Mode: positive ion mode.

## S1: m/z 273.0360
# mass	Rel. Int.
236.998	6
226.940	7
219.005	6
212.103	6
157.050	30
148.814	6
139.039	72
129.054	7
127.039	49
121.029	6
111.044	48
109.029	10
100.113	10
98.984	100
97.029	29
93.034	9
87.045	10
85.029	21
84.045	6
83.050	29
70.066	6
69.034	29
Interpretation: Ion formula C7H14O9P+; adduct and structure open. (p = 0.99). Eluted at 139 s.
Fragment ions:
  m/z 69.034 C4H5O+
  m/z 83.050 C5H7O+
  m/z 85.029 C4H5O2+
  m/z 87.045 C4H7O2+
  m/z 93.034 C6H5O+
  m/z 97.029 C5H5O2+
  m/z 98.984 H4O4P+
  m/z 109.029 C6H5O2+
  m/z 111.044 C6H7O2+
  m/z 121.029 C7H5O2+
  m/z 127.039 C6H7O3+
  m/z 129.054 C6H9O3+
  m/z 139.039 C7H7O3+
  m/z 219.005 C7H8O6P+ (3 H2O lost)

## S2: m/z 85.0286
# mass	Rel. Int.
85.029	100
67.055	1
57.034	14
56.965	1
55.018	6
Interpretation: Ion formula C4H5O2+; adduct and structure open. (p = 1.00). Eluted at 144 s.
Fragment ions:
  m/z 55.018 C3H3O+ (CH2O lost)
  m/z 57.034 C3H5O+ (CO lost)
  m/z 85.029 C4H5O2+ (precursor)

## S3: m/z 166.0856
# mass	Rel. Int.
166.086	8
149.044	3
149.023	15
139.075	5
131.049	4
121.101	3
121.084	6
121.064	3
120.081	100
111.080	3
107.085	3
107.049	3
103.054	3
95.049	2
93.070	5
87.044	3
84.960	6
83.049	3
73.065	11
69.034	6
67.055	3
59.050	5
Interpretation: [M+H]+ of C9H11NO2. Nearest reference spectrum Phenylalanine, NC(Cc1ccccc1)C(=O)O; the fit is partial, so an isomer is as likely. Eluted at 145 s.
Fragment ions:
  m/z 93.070 C7H9+ (C2H3NO2 lost)
  m/z 95.049 C6H7O+ (C3H5NO lost)
  m/z 103.054 C8H7+ (CH5NO2 lost)
  m/z 107.049 C7H7O+ (C2H5NO lost)
  m/z 120.081 C8H10N+ (CH2O2 lost)
  m/z 131.049 C9H7O+ (H2O + NH3 lost)
  m/z 166.086 C9H12NO2+ (precursor)

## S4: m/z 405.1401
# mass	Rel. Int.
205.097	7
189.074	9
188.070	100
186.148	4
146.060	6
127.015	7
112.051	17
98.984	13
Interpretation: Unknown. Eluted at 155 s.

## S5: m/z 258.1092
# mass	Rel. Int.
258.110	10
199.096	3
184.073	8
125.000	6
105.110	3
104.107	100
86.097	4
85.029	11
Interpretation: C8H20NO6P, seen as [M+H]+. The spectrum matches Glycero-3-phosphocholine, C[N+](C)(C)CCOP(=O)([O-])OCC(O)CO (MSI level 2). Belongs to Lipids and lipid-like molecules / Glycerophospholipids. Eluted at 158 s.
Fragment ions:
  m/z 86.097 C5H12N+
  m/z 104.107 C5H14NO+
  m/z 125.000 C2H6O4P+
  m/z 184.073 C5H15NO4P+ (C3H6O2 lost)
  m/z 258.110 C8H21NO6P+ (precursor)

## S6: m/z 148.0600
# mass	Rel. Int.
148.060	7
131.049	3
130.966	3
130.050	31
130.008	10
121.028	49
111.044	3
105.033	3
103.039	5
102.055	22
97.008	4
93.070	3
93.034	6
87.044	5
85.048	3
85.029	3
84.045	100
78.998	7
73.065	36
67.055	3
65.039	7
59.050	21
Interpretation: Ion formula C5H10NO4+; adduct and structure open. Class: Carboxylic acids and derivatives. (p = 1.00). Eluted at 176 s.
Fragment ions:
  m/z 59.050 C3H7O+ (C2H3NO3 lost)
  m/z 73.065 C4H9O+ (CHNO3 lost)
  m/z 84.045 C4H6NO+ (CH2O2 + H2O lost)
  m/z 87.044 C4H7O2+ (CH3NO2 lost)
  m/z 102.055 C4H8NO2+ (CH2O2 lost)
  m/z 103.039 C4H7O3+ (CH3NO lost)
  m/z 130.050 C5H8NO3+ (H2O lost)
  m/z 148.060 C5H10NO4+ (precursor)

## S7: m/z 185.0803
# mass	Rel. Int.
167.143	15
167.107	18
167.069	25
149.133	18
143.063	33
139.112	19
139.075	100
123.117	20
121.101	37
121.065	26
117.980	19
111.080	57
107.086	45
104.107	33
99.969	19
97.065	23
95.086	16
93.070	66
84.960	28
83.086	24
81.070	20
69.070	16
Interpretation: Ion formula C9H13O4+; adduct and structure open. Possibly formed in the source. (p = 1.00). Eluted at 177 s.
Fragment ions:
  m/z 69.070 C5H9+
  m/z 81.070 C6H9+
  m/z 83.086 C6H11+
  m/z 93.070 C7H9+ (C2H4O4 lost)
  m/z 95.086 C7H11+ (C2H2O4 lost)
  m/z 97.065 C6H9O+ (C3H4O3 lost)
  m/z 107.086 C8H11+ (CH2O4 lost)
  m/z 111.080 C7H11O+ (C2H2O3 lost)
  m/z 121.065 C8H9O+ (CH2O2 + H2O lost)
  m/z 139.075 C8H11O2+ (CH2O2 lost)
  m/z 167.069 C9H11O3+ (H2O lost)

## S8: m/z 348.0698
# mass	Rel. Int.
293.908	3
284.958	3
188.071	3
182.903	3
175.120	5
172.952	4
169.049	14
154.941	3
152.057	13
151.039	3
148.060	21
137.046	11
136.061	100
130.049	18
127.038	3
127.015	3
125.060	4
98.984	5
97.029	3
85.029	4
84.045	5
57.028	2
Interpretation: Ion C10H15N5O7P+, likely [M+H]+ of C10H14N5O7P; structure open. Class: Purine nucleotides. (p = 0.96). Eluted at 179 s.
Chance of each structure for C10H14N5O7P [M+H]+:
  adenosine 5'-monophosphate, Nc1ncnc2c1ncn2C1OC(COP(=O)(O)O)C(O)C1O, p=0.16
  3'-AMP, Nc1ncnc2c1ncn2C1OC(CO)C(OP(=O)(O)O)C1O, p=0.09
  2'-Adenylic acid, Nc1ncnc2c1ncn2C1OC(CO)C(O)C1OP(=O)(O)O, p=0.09
  none of these, p=0.66
Fragment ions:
  m/z 84.045 C4H6NO+
  m/z 130.049 C5H8NO3+
  m/z 137.046 C5H5N4O+
  m/z 148.060 C5H10NO4+
  m/z 152.057 C5H6N5O+

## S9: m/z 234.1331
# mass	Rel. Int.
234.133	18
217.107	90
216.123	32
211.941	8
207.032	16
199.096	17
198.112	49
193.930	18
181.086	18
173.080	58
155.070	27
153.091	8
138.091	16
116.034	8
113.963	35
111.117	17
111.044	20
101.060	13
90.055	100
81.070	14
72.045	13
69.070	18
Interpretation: Ion C10H20NO5+, likely [M+H]+ of C10H19NO5; structure open. (p = 0.74). Eluted at 216 s.
Fragment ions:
  m/z 69.070 C5H9+
  m/z 72.045 C3H6NO+
  m/z 81.070 C6H9+
  m/z 90.055 C3H8NO2+
  m/z 101.060 C5H9O2+
  m/z 111.044 C6H7O2+
  m/z 111.117 C8H15+
  m/z 116.034 C4H6NO3+
  m/z 138.091 C8H12NO+ (C2H8O4 lost)
  m/z 153.091 C9H13O2+ (CH7NO3 lost)
  m/z 155.070 C8H11O3+ (C2H9NO2 lost)
  m/z 173.080 C8H13O4+ (C2H7NO lost)
  m/z 181.086 C10H13O3+ (2 H2O + NH3 lost)
  m/z 198.112 C10H16NO3+ (2 H2O lost)
  m/z 199.096 C10H15O4+ (H2O + NH3 lost)
  m/z 216.123 C10H18NO4+ (H2O lost)
  m/z 217.107 C10H17O5+ (NH3 lost)
  m/z 234.133 C10H20NO5+ (precursor)

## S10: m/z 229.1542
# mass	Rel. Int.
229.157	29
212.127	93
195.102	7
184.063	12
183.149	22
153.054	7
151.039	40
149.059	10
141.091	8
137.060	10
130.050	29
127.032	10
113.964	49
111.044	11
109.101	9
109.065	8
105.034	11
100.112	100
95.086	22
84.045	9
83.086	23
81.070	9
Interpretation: Ion C11H21N2O3+, likely [M+H]+ of C11H20N2O3; structure open. Class: Carboxylic acids and derivatives. (p = 0.93). Eluted at 219 s.
Chance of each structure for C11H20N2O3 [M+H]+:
  2-amino-5-(cyclohexylamino)-5-oxopentanoic acid, NC(CCC(=O)NC1CCCCC1)C(=O)O, p=0.39
  C=CCCCCNC(=O)CCC(N)C(=O)O (in silico), p=0.04
  none of these, p=0.57
Fragment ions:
  m/z 81.070 C6H9+
  m/z 83.086 C6H11+
  m/z 84.045 C4H6NO+
  m/z 95.086 C7H11+
  m/z 100.112 C6H14N+
  m/z 105.034 C7H5O+
  m/z 109.065 C7H9O+
  m/z 109.101 C8H13+
  m/z 111.044 C6H7O2+
  m/z 130.050 C5H8NO3+ (C6H13N lost)
  m/z 137.060 C8H9O2+ (C3H12N2O lost)
  m/z 141.091 C8H13O2+ (C3H8N2O lost)
  m/z 183.149 C10H19N2O+ (CH2O2 lost)
  m/z 212.127 C11H18NO3+ (NH3 lost)
  m/z 229.157 C11H21N2O3+ (precursor)

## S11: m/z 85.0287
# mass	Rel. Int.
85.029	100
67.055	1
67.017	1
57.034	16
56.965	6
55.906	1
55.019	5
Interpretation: Ion formula C4H5O2+; adduct and structure open. (p = 0.99). Eluted at 220 s.
Fragment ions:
  m/z 55.019 C3H3O+ (CH2O lost)
  m/z 57.034 C3H5O+ (CO lost)
  m/z 85.029 C4H5O2+ (precursor)

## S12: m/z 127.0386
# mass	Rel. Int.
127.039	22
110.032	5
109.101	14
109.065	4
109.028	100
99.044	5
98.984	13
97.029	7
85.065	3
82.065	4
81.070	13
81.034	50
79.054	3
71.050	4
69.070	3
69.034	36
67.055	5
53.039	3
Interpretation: Level 3: related to the [M+H-H2O]+ ion of 3,4-dihydroxyphenylglycol, OCC(O)c1ccc(O)c(O)c1, with -C2H2 (-26.0157 Da). That gives C6H7O3+. The scaffold is a hypothesis. Eluted at 221 s.
Fragment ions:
  m/z 53.039 C4H5+ (C2H2O3 lost)
  m/z 69.034 C4H5O+ (C2H2O2 lost)
  m/z 71.050 C4H7O+ (C2O2 lost)
  m/z 81.034 C5H5O+ (CH2O2 lost)
  m/z 97.029 C5H5O2+ (CH2O lost)
  m/z 99.044 C5H7O2+ (CO lost)
  m/z 109.028 C6H5O2+ (H2O lost)
  m/z 127.039 C6H7O3+ (precursor)

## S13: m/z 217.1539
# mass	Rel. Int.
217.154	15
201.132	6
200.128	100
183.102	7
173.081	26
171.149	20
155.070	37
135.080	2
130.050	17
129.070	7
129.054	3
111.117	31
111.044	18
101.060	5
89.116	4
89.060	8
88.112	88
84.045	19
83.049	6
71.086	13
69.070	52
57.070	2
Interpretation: Ion C10H21N2O3+, likely [M+H]+ of C10H20N2O3; structure open. Class: Carboxylic acids and derivatives. (p = 0.99). Eluted at 225 s.
Chance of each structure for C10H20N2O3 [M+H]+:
  2-amino-5-oxo-5-(pentylamino)pentanoic acid, CCCCCNC(=O)CCC(N)C(=O)O, p=0.13
  CC(C)CCNC(=O)CCC(N)C(=O)O (in silico), p=0.03
  none of these, p=0.84
Fragment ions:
  m/z 69.070 C5H9+
  m/z 71.086 C5H11+
  m/z 83.049 C5H7O+
  m/z 84.045 C4H6NO+
  m/z 88.112 C5H14N+
  m/z 89.060 C4H9O2+
  m/z 101.060 C5H9O2+
  m/z 111.044 C6H7O2+
  m/z 111.117 C8H15+
  m/z 130.050 C5H8NO3+ (C5H13N lost)
  m/z 171.149 C9H19N2O+ (CH2O2 lost)
  m/z 200.128 C10H18NO3+ (NH3 lost)
  m/z 217.154 C10H21N2O3+ (precursor)

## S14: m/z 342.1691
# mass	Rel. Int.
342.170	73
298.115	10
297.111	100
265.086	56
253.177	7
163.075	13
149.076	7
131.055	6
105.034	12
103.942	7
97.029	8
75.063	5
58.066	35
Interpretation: Ion formula C20H24NO4+; adduct and structure open. Class: Aporphines. (p = 1.00). Eluted at 227 s.
Fragment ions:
  m/z 58.066 C3H8N+
  m/z 97.029 C5H5O2+
  m/z 105.034 C7H5O+
  m/z 163.075 C10H11O2+
  m/z 265.086 C17H13O3+ (C3H11NO lost)
  m/z 297.111 C18H17O4+ (C2H7N lost)
  m/z 342.170 C20H24NO4+ (precursor)

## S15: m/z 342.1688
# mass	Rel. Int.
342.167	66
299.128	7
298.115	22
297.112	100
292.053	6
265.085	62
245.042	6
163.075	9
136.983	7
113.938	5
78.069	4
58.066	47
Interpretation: No annotation. Eluted at 238 s.

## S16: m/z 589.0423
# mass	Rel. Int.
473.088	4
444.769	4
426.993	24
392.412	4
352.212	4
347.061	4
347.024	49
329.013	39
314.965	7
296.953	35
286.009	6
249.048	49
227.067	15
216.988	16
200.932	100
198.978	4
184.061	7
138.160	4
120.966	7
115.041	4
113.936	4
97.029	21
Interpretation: Uridine diphosphate glucose, C15H24N2O17P2, [M+Na]+, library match (level 2). SMILES O=c1nc(O)ccn1C1OC(COP(=O)(O)OP(=O)(O)OC2OC(CO)C(O)C(O)C2O)C(O)C1O A positional isomer or stereoisomer could give the same spectrum. Eluted at 245 s.
Fragment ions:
  m/z 97.029 C5H5O2+
  m/z 184.061 C8H10NO4+
  m/z 198.978 C7H4O5P+
  m/z 216.988 C5H7NaO6P+

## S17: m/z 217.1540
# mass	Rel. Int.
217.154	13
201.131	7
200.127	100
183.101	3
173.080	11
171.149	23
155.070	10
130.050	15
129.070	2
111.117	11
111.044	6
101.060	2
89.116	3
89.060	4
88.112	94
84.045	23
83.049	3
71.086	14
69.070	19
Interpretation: Ion C10H21N2O3+, likely [M+H]+ of C10H20N2O3; structure open. Class: Carboxylic acids and derivatives. (p = 0.97). Eluted at 246 s.
Chance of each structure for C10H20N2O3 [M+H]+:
  2-amino-5-oxo-5-(pentylamino)pentanoic acid, CCCCCNC(=O)CCC(N)C(=O)O, p=0.17
  CC(C)CCNC(=O)CCC(N)C(=O)O (in silico), p=0.08
  2-amino-5-(2-methylbutylamino)-5-oxopentanoic acid, CCC(C)CNC(=O)CCC(N)C(=O)O (in silico), p=0.05
  none of these, p=0.70
Fragment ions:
  m/z 69.070 C5H9+
  m/z 71.086 C5H11+
  m/z 84.045 C4H6NO+
  m/z 88.112 C5H14N+
  m/z 111.044 C6H7O2+
  m/z 111.117 C8H15+
  m/z 130.050 C5H8NO3+ (C5H13N lost)
  m/z 171.149 C9H19N2O+ (CH2O2 lost)
  m/z 200.127 C10H18NO3+ (NH3 lost)
  m/z 217.154 C10H21N2O3+ (precursor)

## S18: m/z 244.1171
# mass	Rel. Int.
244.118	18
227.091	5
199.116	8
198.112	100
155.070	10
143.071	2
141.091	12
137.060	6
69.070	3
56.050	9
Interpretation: Ion formula C11H18NO5+; adduct and structure open. (p = 0.99). Eluted at 252 s.
Fragment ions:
  m/z 56.050 C3H6N+
  m/z 137.060 C8H9O2+
  m/z 141.091 C8H13O2+
  m/z 155.070 C8H11O3+ (C3H7NO2 lost)
  m/z 198.112 C10H16NO3+ (CH2O2 lost)
  m/z 227.091 C11H15O5+ (NH3 lost)
  m/z 244.118 C11H18NO5+ (precursor)

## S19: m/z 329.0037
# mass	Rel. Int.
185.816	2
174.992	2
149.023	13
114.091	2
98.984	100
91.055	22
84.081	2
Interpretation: No annotation. Eluted at 253 s.

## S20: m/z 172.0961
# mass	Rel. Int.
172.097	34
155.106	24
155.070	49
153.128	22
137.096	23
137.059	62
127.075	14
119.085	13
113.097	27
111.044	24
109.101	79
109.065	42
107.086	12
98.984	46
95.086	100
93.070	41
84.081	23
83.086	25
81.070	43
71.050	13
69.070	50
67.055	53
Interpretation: Ion formula C8H14NO3+; adduct and structure open. (p = 1.00). Eluted at 256 s.
Fragment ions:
  m/z 67.055 C5H7+
  m/z 69.070 C5H9+
  m/z 71.050 C4H7O+
  m/z 81.070 C6H9+ (C2H5NO3 lost)
  m/z 83.086 C6H11+ (C2H3NO3 lost)
  m/z 93.070 C7H9+ (CH5NO3 lost)
  m/z 95.086 C7H11+ (CH3NO3 lost)
  m/z 109.065 C7H9O+ (CH5NO2 lost)
  m/z 111.044 C6H7O2+ (C2H7NO lost)
  m/z 113.097 C7H13O+ (CHNO2 lost)
  m/z 127.075 C7H11O2+ (CH3NO lost)
  m/z 137.059 C8H9O2+ (H2O + NH3 lost)
  m/z 155.070 C8H11O3+ (NH3 lost)
  m/z 172.097 C8H14NO3+ (precursor)

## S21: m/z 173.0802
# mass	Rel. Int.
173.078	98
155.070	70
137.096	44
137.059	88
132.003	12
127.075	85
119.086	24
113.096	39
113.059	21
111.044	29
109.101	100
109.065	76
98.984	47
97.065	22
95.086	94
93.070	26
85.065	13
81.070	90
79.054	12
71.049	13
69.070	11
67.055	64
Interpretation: Unknown. Eluted at 272 s.

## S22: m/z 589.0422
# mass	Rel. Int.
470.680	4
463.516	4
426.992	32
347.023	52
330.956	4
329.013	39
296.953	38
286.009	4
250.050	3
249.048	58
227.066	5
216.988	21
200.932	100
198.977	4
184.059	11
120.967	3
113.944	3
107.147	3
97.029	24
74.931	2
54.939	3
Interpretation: Putatively Uridine diphosphate glucose (C15H24N2O17P2, [M+Na]+): O=c1nc(O)ccn1C1OC(COP(=O)(O)OP(=O)(O)OC2OC(CO)C(O)C(O)C2O)C(O)C1O No standard was run, so an isomer is possible. Eluted at 284 s.
Fragment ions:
  m/z 97.029 C5H5O2+
  m/z 198.977 C5H5NaO5P+
  m/z 216.988 C5H7NaO6P+
  m/z 227.066 C9H11N2O5+
  m/z 426.992 C9H14N2NaO12P2+

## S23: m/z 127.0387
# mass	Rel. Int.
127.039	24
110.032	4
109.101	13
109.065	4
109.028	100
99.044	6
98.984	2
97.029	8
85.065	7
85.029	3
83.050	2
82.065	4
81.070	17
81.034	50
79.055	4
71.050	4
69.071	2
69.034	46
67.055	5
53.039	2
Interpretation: Level 3: related to the [M+H-H2O]+ ion of 3,4-dihydroxyphenylglycol, OCC(O)c1ccc(O)c(O)c1, with -C2H2 (-26.0157 Da). Ion formula C6H7O3+. The formula is firmer than the structure. Eluted at 285 s.
Fragment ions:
  m/z 53.039 C4H5+ (C2H2O3 lost)
  m/z 69.034 C4H5O+ (C2H2O2 lost)
  m/z 71.050 C4H7O+ (C2O2 lost)
  m/z 81.034 C5H5O+ (CH2O2 lost)
  m/z 83.050 C5H7O+ (CO2 lost)
  m/z 85.029 C4H5O2+ (C2H2O lost)
  m/z 97.029 C5H5O2+ (CH2O lost)
  m/z 99.044 C5H7O2+ (CO lost)
  m/z 109.028 C6H5O2+ (H2O lost)
  m/z 127.039 C6H7O3+ (precursor)

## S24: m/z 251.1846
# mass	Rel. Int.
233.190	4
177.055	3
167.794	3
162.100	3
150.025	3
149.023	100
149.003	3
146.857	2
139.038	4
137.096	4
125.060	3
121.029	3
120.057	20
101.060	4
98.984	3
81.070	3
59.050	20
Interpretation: No confident match or formula. Eluted at 290 s.

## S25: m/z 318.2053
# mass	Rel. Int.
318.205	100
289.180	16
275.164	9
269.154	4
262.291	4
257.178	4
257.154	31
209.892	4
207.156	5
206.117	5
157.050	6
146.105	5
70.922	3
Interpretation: Ion formula C19H28NO3+; adduct and structure open. (p = 0.99). Eluted at 297 s.
Fragment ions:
  m/z 206.117 C12H16NO2+
  m/z 257.154 C17H21O2+ (C2H7NO lost)
  m/z 257.178 C17H23NO+•
  m/z 269.154 C18H21O2+ (CH7NO lost)
  m/z 275.164 C17H23O3+ (C2H5N lost)
  m/z 289.180 C18H25O3+ (CH3N lost)
  m/z 318.205 C19H28NO3+ (precursor)

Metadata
The study covers: Bacteria, Fungi
Acquired on: Q Exactive Plus
Study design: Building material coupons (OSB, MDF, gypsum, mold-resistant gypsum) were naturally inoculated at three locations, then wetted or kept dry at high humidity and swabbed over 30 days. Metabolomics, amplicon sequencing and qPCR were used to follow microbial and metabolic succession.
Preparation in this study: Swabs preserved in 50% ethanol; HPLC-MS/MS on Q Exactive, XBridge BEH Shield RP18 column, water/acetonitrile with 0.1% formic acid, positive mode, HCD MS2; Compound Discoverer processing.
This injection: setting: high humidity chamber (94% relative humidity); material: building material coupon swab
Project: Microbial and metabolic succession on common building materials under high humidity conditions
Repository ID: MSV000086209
